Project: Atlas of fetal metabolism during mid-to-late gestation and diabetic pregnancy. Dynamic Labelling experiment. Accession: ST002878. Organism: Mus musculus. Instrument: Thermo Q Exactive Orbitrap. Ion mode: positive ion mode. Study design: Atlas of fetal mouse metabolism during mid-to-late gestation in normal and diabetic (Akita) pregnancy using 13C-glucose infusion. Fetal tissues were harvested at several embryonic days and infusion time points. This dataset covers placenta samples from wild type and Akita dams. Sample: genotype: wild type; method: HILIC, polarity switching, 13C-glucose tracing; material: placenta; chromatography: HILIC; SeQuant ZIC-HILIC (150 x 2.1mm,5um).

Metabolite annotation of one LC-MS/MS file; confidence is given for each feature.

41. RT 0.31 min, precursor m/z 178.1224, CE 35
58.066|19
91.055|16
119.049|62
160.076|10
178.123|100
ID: Ion formula C11H16NO+; adduct and structure open. Class: Benzene and substituted derivatives.
Ranked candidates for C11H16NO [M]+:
- (3-formylphenyl)methyl-trimethylazanium, C[N+](C)(C)Cc1cccc(C=O)c1 0.34
- (2-formylphenyl)methyl-trimethylazanium, C[N+](C)(C)Cc1ccccc1C=O 0.27
- trimethyl(phenacyl)azanium, C[N+](C)(C)CC(=O)c1ccccc1 0.16
- (4-formylphenyl)methyl-trimethylazanium, C[N+](C)(C)Cc1ccc(C=O)cc1 0.04
- other 0.19
Peak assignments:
- m/z 178.123 precursor
- m/z 119.049 C8H7O+
- m/z 91.055 C7H7+
- m/z 58.066 C3H8N+

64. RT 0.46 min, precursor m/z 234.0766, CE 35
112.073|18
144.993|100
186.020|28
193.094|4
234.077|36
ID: Ion formula C7H17NNaO4S+; adduct and structure open.
Ranked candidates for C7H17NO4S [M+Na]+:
- C[N+](C)(CCO)CCCS(=O)(=O)[O-] 0.11
- other 0.89
Peak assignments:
- m/z 234.077 precursor
- m/z 144.993 C3H6NaO3S+
- m/z 112.073 C4H11NNaO+

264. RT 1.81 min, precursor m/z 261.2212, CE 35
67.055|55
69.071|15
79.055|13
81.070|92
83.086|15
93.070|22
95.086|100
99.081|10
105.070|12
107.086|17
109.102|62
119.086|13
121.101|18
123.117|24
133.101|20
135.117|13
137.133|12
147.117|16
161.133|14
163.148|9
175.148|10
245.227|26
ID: Ion formula C18H29O+; adduct and structure open.
Peak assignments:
- m/z 175.148 C13H19+
- m/z 163.148 C12H19+
- m/z 161.133 C12H17+
- m/z 147.117 C11H15+
- m/z 137.133 C10H17+
- m/z 135.117 C10H15+
- m/z 133.101 C10H13+
- m/z 123.117 C9H15+
- m/z 121.101 C9H13+
- m/z 119.086 C9H11+
- m/z 109.102 C8H13+
- m/z 107.086 C8H11+
- m/z 105.070 C8H9+
- m/z 99.081 C6H11O+
- m/z 95.086 C7H11+
- m/z 93.070 C7H9+
- m/z 83.086 C6H11+
- m/z 81.070 C6H9+
- m/z 79.055 C6H7+
- m/z 69.071 C5H9+
- m/z 67.055 C5H7+

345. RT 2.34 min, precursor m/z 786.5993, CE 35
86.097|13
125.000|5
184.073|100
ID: Lipid: PC 36:2 (C44H84NO8P, [M+H]+).
Peak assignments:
- m/z 184.073 C5H15NO4P+
- m/z 125.000 C2H6O4P+
- m/z 86.097 C5H12N+

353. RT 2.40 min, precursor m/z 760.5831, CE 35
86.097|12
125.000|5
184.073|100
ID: phosphatidylcholine; PC 34:1; C42H82NO8P; [M+H]+.
Peak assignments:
- m/z 184.073 C5H15NO4P+
- m/z 125.000 C2H6O4P+
- m/z 86.097 C5H12N+

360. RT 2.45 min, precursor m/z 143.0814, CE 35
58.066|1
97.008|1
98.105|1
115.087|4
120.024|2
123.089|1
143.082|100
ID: Ion formula C6H11N2O2+; adduct and structure open.
Ranked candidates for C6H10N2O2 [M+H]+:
- 1,6-dimethylpiperazine-2,5-dione, CC1C(=O)NCC(=O)N1C 0.38
- Cyclo(-Ala-Ala), CC1NC(=O)C(C)NC1=O 0.16
- 4-ethyl-3-hydroxy-2-methyl-1H-pyrazol-5-one, CCc1c(O)n(C)[nH]c1=O 0.07
- other 0.39
Peak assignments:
- m/z 143.082 precursor
- m/z 115.087 C5H11N2O+
- m/z 58.066 C3H8N+

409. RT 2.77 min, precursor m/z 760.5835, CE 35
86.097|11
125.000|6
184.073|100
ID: phosphatidylcholine; PC 34:1; C42H82NO8P; [M+H]+. Only the total of carbons and double bonds is known.
Peak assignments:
- m/z 184.073 C5H15NO4P+
- m/z 125.000 C2H6O4P+
- m/z 86.097 C5H12N+

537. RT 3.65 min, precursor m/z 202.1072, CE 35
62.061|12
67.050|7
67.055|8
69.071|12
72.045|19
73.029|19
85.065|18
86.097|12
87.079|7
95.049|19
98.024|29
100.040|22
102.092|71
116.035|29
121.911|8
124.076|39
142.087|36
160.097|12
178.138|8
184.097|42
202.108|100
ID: Ion formula C9H16NO4+; adduct and structure open.
Peak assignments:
- m/z 202.108 precursor
- m/z 184.097 C9H14NO3+
- m/z 160.097 C7H14NO3+
- m/z 142.087 C7H12NO2+
- m/z 124.076 C7H10NO+
- m/z 116.035 C4H6NO3+
- m/z 102.092 C5H12NO+
- m/z 100.040 C4H6NO2+
- m/z 98.024 C4H4NO2+
- m/z 95.049 C6H7O+
- m/z 86.097 C5H12N+
- m/z 85.065 C5H9O+
- m/z 73.029 C3H5O2+
- m/z 72.045 C3H6NO+
- m/z 69.071 C5H9+
- m/z 67.055 C5H7+
- m/z 62.061 C2H8NO+

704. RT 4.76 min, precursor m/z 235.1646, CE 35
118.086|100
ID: Ion formula C10H23N2O4+; adduct and structure open. Another ion of the same compound would help confirm this.
Peak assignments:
- m/z 118.086 C5H12NO2+

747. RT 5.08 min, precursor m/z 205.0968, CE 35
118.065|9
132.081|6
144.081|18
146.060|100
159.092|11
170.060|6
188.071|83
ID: Level 2: Tryptophan | C11H12N2O2 | [M+H]+ | NC(Cc1c[nH]c2ccccc12)C(=O)O The isomer O=C(O)CNCc1c[nH]c2ccccc12 fits about as well. Class: Indoles and derivatives.
Peak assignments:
- m/z 188.071 C11H10NO2+
- m/z 170.060 C11H8NO+
- m/z 159.092 C10H11N2+
- m/z 146.060 C9H8NO+
- m/z 144.081 C10H10N+
- m/z 132.081 C9H10N+
- m/z 118.065 C8H8N+

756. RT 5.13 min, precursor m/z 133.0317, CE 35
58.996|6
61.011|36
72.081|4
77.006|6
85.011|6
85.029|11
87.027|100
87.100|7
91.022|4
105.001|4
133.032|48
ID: C5H9O2S+; most likely C5H8O2S as [M+H]+. No structure assigned.
Ranked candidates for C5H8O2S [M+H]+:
- 3-methylsulfanyloxolan-2-one, CSC1CCOC1=O 0.42
- other 0.58
Peak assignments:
- m/z 133.032 precursor
- m/z 105.001 C3H5O2S+
- m/z 91.022 C3H7OS+
- m/z 87.027 C4H7S+
- m/z 85.029 C4H5O2+
- m/z 85.011 C4H5S+
- m/z 77.006 C2H5OS+
- m/z 61.011 C2H5S+
- m/z 58.996 C2H3S+

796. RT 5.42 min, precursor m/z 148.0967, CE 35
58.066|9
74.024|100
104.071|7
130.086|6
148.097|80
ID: C6H13NO3, [M+H]+: Hydroxyisoleucine or an isomer (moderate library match). CC(O)C(C)C(N)C(=O)O. Belongs to Organic acids and derivatives > Carboxylic acids and derivatives.
Peak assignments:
- m/z 148.097 precursor
- m/z 130.086 C6H12NO2+
- m/z 74.024 C2H4NO2+
- m/z 58.066 C3H8N+

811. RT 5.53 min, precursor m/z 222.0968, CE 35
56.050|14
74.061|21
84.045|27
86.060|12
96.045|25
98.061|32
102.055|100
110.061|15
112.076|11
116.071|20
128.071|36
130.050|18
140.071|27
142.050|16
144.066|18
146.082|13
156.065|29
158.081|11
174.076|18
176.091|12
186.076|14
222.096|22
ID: C8H16NO6+; most likely C8H15NO6 as [M+H]+. No structure assigned.
Ranked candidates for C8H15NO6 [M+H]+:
- CN(C=O)C1C(O)OC(CO)C(O)C1O 0.18
- O=CCNC1C(O)OC(CO)C(O)C1O 0.04
- CC(O)C(NC(C(=O)O)C(C)O)C(=O)O (in silico) 0.03
- other 0.75
Peak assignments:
- m/z 222.096 precursor
- m/z 186.076 C8H12NO4+
- m/z 174.076 C7H12NO4+
- m/z 158.081 C7H12NO3+
- m/z 156.065 C7H10NO3+
- m/z 146.082 C6H12NO3+
- m/z 144.066 C6H10NO3+
- m/z 142.050 C6H8NO3+
- m/z 140.071 C7H10NO2+
- m/z 130.050 C5H8NO3+
- m/z 128.071 C6H10NO2+
- m/z 116.071 C5H10NO2+
- m/z 112.076 C6H10NO+
- m/z 110.061 C6H8NO+
- m/z 102.055 C4H8NO2+
- m/z 98.061 C5H8NO+
- m/z 96.045 C5H6NO+
- m/z 86.060 C4H8NO+
- m/z 84.045 C4H6NO+
- m/z 74.061 C3H8NO+
- m/z 56.050 C3H6N+

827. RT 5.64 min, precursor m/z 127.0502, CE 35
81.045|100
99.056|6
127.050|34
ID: Ion formula C5H7N2O2+; adduct and structure open.
Ranked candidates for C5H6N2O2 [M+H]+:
- 1-Imidazoleacetic acid, O=C(O)Cn1ccnc1 0.11
- 4-imidazoleacetic acid, O=C(O)Cc1cnc[nH]1 0.11
- other 0.78
Peak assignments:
- m/z 127.050 precursor
- m/z 99.056 C4H7N2O+
- m/z 81.045 C4H5N2+

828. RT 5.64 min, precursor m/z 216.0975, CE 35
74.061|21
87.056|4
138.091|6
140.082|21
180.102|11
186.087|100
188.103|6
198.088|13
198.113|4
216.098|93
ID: Ion formula C8H14N3O4+; adduct and structure open. Class: Carboxylic acids and derivatives.
Peak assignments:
- m/z 216.098 precursor
- m/z 198.088 C8H12N3O3+
- m/z 188.103 C7H14N3O3+
- m/z 186.087 C7H12N3O3+
- m/z 140.082 C6H10N3O+
- m/z 87.056 C3H7N2O+
- m/z 74.061 C3H8NO+

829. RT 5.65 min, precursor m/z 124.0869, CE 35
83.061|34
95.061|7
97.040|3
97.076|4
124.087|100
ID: Ion formula C6H10N3+; adduct and structure open. May be an in-source fragment.
Peak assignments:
- m/z 124.087 precursor
- m/z 97.076 C5H9N2+
- m/z 95.061 C5H7N2+
- m/z 83.061 C4H7N2+

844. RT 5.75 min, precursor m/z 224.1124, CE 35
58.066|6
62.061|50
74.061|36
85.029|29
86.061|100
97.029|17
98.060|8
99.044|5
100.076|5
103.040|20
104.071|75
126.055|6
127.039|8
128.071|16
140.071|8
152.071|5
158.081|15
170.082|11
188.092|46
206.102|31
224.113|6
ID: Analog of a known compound (CC(NC(C=O)C(O)C(O)C(O)CO)C(O)O); mass difference -30.0106, -CH2O. 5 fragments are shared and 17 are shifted. Likely C8H17NO6, observed as [M+H]+. The formula is firmer than the structure.
Peak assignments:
- m/z 224.113 precursor
- m/z 206.102 C8H16NO5+
- m/z 188.092 C8H14NO4+
- m/z 170.082 C8H12NO3+
- m/z 158.081 C7H12NO3+
- m/z 152.071 C8H10NO2+
- m/z 140.071 C7H10NO2+
- m/z 128.071 C6H10NO2+
- m/z 127.039 C6H7O3+
- m/z 126.055 C6H8NO2+
- m/z 104.071 C4H10NO2+
- m/z 103.040 C4H7O3+
- m/z 100.076 C5H10NO+
- m/z 99.044 C5H7O2+
- m/z 98.060 C5H8NO+
- m/z 97.029 C5H5O2+
- m/z 86.061 C4H8NO+
- m/z 85.029 C4H5O2+
- m/z 74.061 C3H8NO+
- m/z 62.061 C2H8NO+

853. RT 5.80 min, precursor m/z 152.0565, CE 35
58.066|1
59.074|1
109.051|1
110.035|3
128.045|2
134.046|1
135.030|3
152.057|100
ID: guanine, C5H5N5O, [M+H]+, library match (level 2). SMILES Nc1nc(=O)c2[nH]cnc2[nH]1. Class: Imidazopyrimidines.
Peak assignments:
- m/z 152.057 precursor
- m/z 135.030 C5H3N4O+
- m/z 134.046 C5H4N5+
- m/z 110.035 C4H4N3O+
- m/z 109.051 C4H5N4+

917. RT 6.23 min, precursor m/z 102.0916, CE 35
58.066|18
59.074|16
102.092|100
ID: Ion formula C5H12NO+; adduct and structure open. May be an in-source fragment.
Peak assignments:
- m/z 102.092 precursor
- m/z 58.066 C3H8N+

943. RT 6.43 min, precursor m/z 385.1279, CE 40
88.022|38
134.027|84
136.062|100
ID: [M+H]+ of C14H20N6O5S: S-adenosylhomocysteine, Nc1ncnc2c1ncn2C1OC(CSCCC(N)C(=O)O)C(O)C1O, or an isomer much like it. Class: 5'-deoxyribonucleosides.
Ranked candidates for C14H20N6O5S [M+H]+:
- S-adenosylhomocysteine, Nc1ncnc2c1ncn2C1OC(CSCCC(N)C(=O)O)C(O)C1O 0.46
- other 0.54
Peak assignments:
- m/z 136.062 C5H6N5+
- m/z 134.027 C4H8NO2S+
- m/z 88.022 C3H6NS+

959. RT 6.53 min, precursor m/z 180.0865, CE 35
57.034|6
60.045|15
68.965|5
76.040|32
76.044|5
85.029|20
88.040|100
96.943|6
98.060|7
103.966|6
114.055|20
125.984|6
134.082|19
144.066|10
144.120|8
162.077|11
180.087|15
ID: C6H14NO5+; most likely C6H13NO5 as [M+H]+. No structure assigned.
Ranked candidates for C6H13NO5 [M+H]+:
- 2-(2,3,4-trihydroxybutylamino)acetic acid, O=C(O)CNCC(O)C(O)CO 0.41
- Tricine, O=C(O)CNC(CO)(CO)CO 0.22
- 2-amino-3-(2,3-dihydroxypropoxy)propanoic acid, NC(COCC(O)CO)C(=O)O 0.05
- other 0.32
Peak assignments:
- m/z 180.087 precursor
- m/z 162.077 C6H12NO4+
- m/z 144.066 C6H10NO3+
- m/z 134.082 C5H12NO3+
- m/z 114.055 C5H8NO2+
- m/z 98.060 C5H8NO+
- m/z 88.040 C3H6NO2+
- m/z 85.029 C4H5O2+
- m/z 76.040 C2H6NO2+
- m/z 60.045 C2H6NO+
- m/z 57.034 C3H5O+

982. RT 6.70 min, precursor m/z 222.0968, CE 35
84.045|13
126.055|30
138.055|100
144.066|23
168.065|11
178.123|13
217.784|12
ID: Putatively N-acetylglucosamine (C8H15NO6, [M+H]+): CC(O)=NC1C(O)OC(CO)C(O)C1O Could also be N-Acetyl-D-Mannosamine (CC(=O)NC(C=O)C(O)C(O)C(O)CO). (Organic oxygen compounds > Organooxygen compounds).
Peak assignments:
- m/z 168.065 C8H10NO3+
- m/z 144.066 C6H10NO3+
- m/z 138.055 C7H8NO2+
- m/z 126.055 C6H8NO2+
- m/z 84.045 C4H6NO+

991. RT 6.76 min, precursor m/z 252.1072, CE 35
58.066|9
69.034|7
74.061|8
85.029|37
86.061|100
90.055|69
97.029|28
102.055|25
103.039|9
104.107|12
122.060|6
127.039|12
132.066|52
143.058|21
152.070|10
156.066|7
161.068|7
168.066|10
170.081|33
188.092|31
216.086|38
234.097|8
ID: C9H18NO7+; most likely C9H17NO7 as [M+H]+. No structure assigned.
Ranked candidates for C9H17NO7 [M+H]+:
- CC(NC(C=O)C(O)C(O)C(O)CO)C(=O)O 0.10
- N-(1-deoxy-fructopyranos-1-yl)-alanine betaine, CC(NCC1(O)OCC(O)C(O)C1O)C(=O)O 0.06
- N-(1-Deoxy-1-fructosyl)alanine, CC(NCC1(O)OC(CO)C(O)C1O)C(=O)O 0.05
- other 0.79
Peak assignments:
- m/z 234.097 C9H16NO6+
- m/z 216.086 C9H14NO5+
- m/z 188.092 C8H14NO4+
- m/z 170.081 C8H12NO3+
- m/z 168.066 C8H10NO3+
- m/z 156.066 C7H10NO3+
- m/z 152.070 C8H10NO2+
- m/z 132.066 C5H10NO3+
- m/z 127.039 C6H7O3+
- m/z 122.060 C7H8NO+
- m/z 104.107 C5H14NO+
- m/z 103.039 C4H7O3+
- m/z 102.055 C4H8NO2+
- m/z 97.029 C5H5O2+
- m/z 90.055 C3H8NO2+
- m/z 86.061 C4H8NO+
- m/z 85.029 C4H5O2+
- m/z 74.061 C3H8NO+
- m/z 69.034 C4H5O+
- m/z 58.066 C3H8N+

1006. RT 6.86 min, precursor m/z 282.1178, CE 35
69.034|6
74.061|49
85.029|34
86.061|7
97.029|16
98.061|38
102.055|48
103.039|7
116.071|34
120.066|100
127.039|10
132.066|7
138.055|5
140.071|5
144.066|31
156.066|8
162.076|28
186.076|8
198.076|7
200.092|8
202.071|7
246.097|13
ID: C10H20NO8+; most likely C10H19NO8 as [M+H]+. No structure assigned.
Ranked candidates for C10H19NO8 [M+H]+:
- CC(O)C(NC1OC(CO)C(O)C(O)C1O)C(=O)O 0.17
- O-(alpha-mannosyl)-threonine, CC(OC1OC(CO)C(O)C(O)C1O)C(N)C(=O)O 0.10
- CC(O)C(NC1(CO)OC(CO)C(O)C1O)C(=O)O 0.05
- other 0.68
Peak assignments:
- m/z 246.097 C10H16NO6+
- m/z 202.071 C8H12NO5+
- m/z 200.092 C9H14NO4+
- m/z 198.076 C9H12NO4+
- m/z 186.076 C8H12NO4+
- m/z 162.076 C6H12NO4+
- m/z 156.066 C7H10NO3+
- m/z 144.066 C6H10NO3+
- m/z 140.071 C7H10NO2+
- m/z 138.055 C7H8NO2+
- m/z 132.066 C5H10NO3+
- m/z 127.039 C6H7O3+
- m/z 120.066 C4H10NO3+
- m/z 116.071 C5H10NO2+
- m/z 103.039 C4H7O3+
- m/z 102.055 C4H8NO2+
- m/z 98.061 C5H8NO+
- m/z 97.029 C5H5O2+
- m/z 86.061 C4H8NO+
- m/z 85.029 C4H5O2+
- m/z 74.061 C3H8NO+
- m/z 69.034 C4H5O+

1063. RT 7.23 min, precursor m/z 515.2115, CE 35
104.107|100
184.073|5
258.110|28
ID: Ion formula C16H41N2O12P2+; adduct and structure open. Class: Glycerophospholipids.
Ranked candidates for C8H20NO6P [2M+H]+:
- Glycero-3-phosphocholine, C[N+](C)(C)CCOP(=O)([O-])OCC(O)CO 0.30
- other 0.70
Peak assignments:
- m/z 258.110 C8H21NO6P+
- m/z 184.073 C5H15NO4P+
- m/z 104.107 C5H14NO+
